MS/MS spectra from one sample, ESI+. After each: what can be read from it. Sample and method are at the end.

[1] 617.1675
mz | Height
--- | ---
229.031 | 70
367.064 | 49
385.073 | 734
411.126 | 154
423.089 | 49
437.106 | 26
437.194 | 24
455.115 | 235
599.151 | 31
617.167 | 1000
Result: Likely formula C24H34O17 ([M+Na]+, ion C24H34NaO17+). Another ion of the same compound would help confirm this. Estimated probability 0.92. RT = 237 s.
Peak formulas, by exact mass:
229.031: C7H10NaO7+
385.073: C14H18NaO11+
411.126: C17H24NaO10+
423.089: C17H20NaO11+ (loss of C7H14O6)
455.115: C18H24NaO12+ (loss of C6H10O5)
617.167: precursor

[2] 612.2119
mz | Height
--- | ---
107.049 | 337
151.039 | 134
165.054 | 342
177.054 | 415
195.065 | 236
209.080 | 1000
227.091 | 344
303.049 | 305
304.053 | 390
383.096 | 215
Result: Likely formula C24H34O17 ([M+NH4]+, ion C24H38NO17+). Estimated probability 0.99. RT = 235 s.
Peak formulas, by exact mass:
107.049: C7H7O+
151.039: C8H7O3+
165.054: C9H9O3+
177.054: C10H9O3+
195.065: C10H11O4+
209.080: C11H13O4+
227.091: C11H15O5+
303.049: C15H11O7+

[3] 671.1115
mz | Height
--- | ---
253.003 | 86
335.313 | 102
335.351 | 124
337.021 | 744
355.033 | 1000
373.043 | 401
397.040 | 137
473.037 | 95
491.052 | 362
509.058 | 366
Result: Unknown. RT = 182 s

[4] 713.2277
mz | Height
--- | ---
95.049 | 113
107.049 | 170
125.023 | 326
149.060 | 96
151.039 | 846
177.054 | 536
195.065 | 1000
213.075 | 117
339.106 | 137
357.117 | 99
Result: Composition C32H41O18+; not identified further. Estimated probability 0.99. RT = 217 s.
Peak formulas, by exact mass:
95.049: C6H7O+
107.049: C7H7O+
125.023: C6H5O3+
149.060: C9H9O2+
151.039: C8H7O3+
177.054: C10H9O3+
195.065: C10H11O4+
213.075: C10H13O5+
339.106: C16H19O8+
357.117: C16H21O9+

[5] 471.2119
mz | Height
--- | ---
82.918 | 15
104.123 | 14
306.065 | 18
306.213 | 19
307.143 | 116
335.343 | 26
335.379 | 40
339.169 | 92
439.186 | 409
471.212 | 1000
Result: Likely formula C25H30N2O7 ([M+H]+, ion C25H31N2O7+). Estimated probability 0.98. RT = 175 s.
Peak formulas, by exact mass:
307.143: C19H19N2O2+ (loss of C6H12O5)
339.169: C20H23N2O3+ (loss of C5H8O4)
439.186: C24H27N2O6+ (loss of CH4O)
471.212: precursor
Possible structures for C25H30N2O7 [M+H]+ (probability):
CC=C1CN2CCC34C(=C(C(=O)OC)C1CC23)Nc1c(OC2OCC(O)C(O)C2O)cccc14 0.16
something else 0.84

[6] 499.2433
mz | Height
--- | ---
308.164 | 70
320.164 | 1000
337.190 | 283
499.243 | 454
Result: Likely formula C27H34N2O7 ([M+H]+, ion C27H35N2O7+). Estimated probability 0.99. RT = 194 s.
Peak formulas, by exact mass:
308.164: C20H22NO2+ (loss of C7H13NO5)
320.164: C21H22NO2+ (loss of C6H13NO5)
337.190: C21H25N2O2+ (loss of C6H10O5)
499.243: precursor

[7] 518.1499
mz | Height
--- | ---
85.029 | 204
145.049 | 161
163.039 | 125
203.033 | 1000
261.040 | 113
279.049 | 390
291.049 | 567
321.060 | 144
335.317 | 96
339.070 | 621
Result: Likely formula C21H24O14 ([M+NH4]+, ion C21H28NO14+). Estimated probability 0.98. RT = 200 s.
Peak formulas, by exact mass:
85.029: C4H5O2+
145.049: C6H9O4+
163.039: C9H7O3+
203.033: C11H7O4+
261.040: C13H9O6+
279.049: C13H11O7+
291.049: C14H11O7+
321.060: C15H13O8+ (loss of C6H15NO6)
339.070: C15H15O9+ (loss of C6H13NO5)

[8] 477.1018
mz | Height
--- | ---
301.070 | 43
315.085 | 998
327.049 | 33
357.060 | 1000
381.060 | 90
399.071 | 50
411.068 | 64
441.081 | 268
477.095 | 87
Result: Likely formula C22H20O12 ([M+H]+, ion C22H21O12+). Estimated probability 0.95. RT = 247 s.
Peak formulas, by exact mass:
301.070: C16H13O6+ (loss of C6H8O6)
315.085: C17H15O6+ (loss of C5H6O6)
357.060: C18H13O8+ (loss of C4H8O4)
381.060: C20H13O8+ (loss of C2H8O4)
399.071: C20H15O9+ (loss of C2H6O3)
441.081: C22H17O10+ (loss of 2 H2O)
Possible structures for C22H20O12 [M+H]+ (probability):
Cc1c(C(=O)O)c(O)cc2c1C(=O)c1c(cc(O)c(C3OC(CO)C(O)C(O)C3O)c1O)C2=O 0.41
something else 0.59

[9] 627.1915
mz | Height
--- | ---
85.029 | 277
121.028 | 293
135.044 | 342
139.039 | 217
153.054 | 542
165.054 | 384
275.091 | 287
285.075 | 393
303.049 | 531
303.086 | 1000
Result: Composition C28H35O16+; not identified further. Estimated probability 0.98. RT = 209 s.
Peak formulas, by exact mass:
85.029: C4H5O2+
121.028: C7H5O2+
135.044: C8H7O2+
139.039: C7H7O3+
153.054: C8H9O3+
165.054: C9H9O3+
275.091: C15H15O5+
285.075: C16H13O5+
303.049: C15H11O7+
303.086: C16H15O6+

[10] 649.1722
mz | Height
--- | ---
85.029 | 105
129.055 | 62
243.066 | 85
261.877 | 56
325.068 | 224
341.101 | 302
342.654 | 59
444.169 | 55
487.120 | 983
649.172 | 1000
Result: Composition C28H34NaO16+; not identified further. Estimated probability 0.94. RT = 210 s.
Peak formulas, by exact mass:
85.029: C4H5O2+
129.055: C6H9O3+
243.066: C14H11O4+
325.068: C16H14NaO6+
341.101: C19H17O6+
487.120: C22H24NaO11+ (loss of C6H10O5)
649.172: precursor

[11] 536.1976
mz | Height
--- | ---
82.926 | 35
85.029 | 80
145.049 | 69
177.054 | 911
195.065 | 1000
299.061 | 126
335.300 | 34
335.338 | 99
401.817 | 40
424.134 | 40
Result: Likely formula C22H30O14 ([M+NH4]+, ion C22H34NO14+). Estimated probability 0.95. RT = 186 s.
Peak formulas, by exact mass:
85.029: C4H5O2+
145.049: C6H9O4+
177.054: C10H9O3+
195.065: C10H11O4+
299.061: C9H15O11+
Possible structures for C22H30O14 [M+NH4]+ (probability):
COc1cc(C=CC(=O)O)ccc1OC1OC(COC2OC(CO)C(O)C(O)C2O)C(O)C(O)C1O (in silico) 0.07
COc1cc(C=CC(=O)O)ccc1OC1OC(CO)C(OC2OC(CO)C(O)C(O)C2O)C(O)C1O 0.04
COc1cc(C=CC(=O)O)ccc1OC1OC(CO)C(O)C(O)C1OC1OC(CO)C(O)C(O)C1O (in silico) 0.03
something else 0.86

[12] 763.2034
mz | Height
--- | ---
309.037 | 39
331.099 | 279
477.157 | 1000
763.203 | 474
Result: [M+Na]+ of C33H40O19: Clitorin, CC1OC(OCC2OC(Oc3c(-c4ccc(O)cc4)oc4cc(O)cc(O)c4c3=O)C(OC3OC(C)C(O)C(O)C3O)C(O)C2O)C(O)C(O)C1O, or an isomer much like it. Estimated probability 0.97. RT = 237 s.
Peak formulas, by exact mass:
331.099: C12H20NaO9+
477.157: C18H30NaO13+
763.203: precursor
Possible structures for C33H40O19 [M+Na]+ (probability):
Clitorin, CC1OC(OCC2OC(Oc3c(-c4ccc(O)cc4)oc4cc(O)cc(O)c4c3=O)C(OC3OC(C)C(O)C(O)C3O)C(O)C2O)C(O)C(O)C1O 0.22
CC1OC(OCC2OC(Oc3c(-c4ccc(O)cc4)oc4cc(O)cc(O)c4c3=O)C(O)C(OC3OC(C)C(O)C(O)C3O)C2O)C(O)C(O)C1O 0.09
something else 0.69

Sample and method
Species: Catharanthus roseus
Instrument: Orbitrap Fusion
Sample: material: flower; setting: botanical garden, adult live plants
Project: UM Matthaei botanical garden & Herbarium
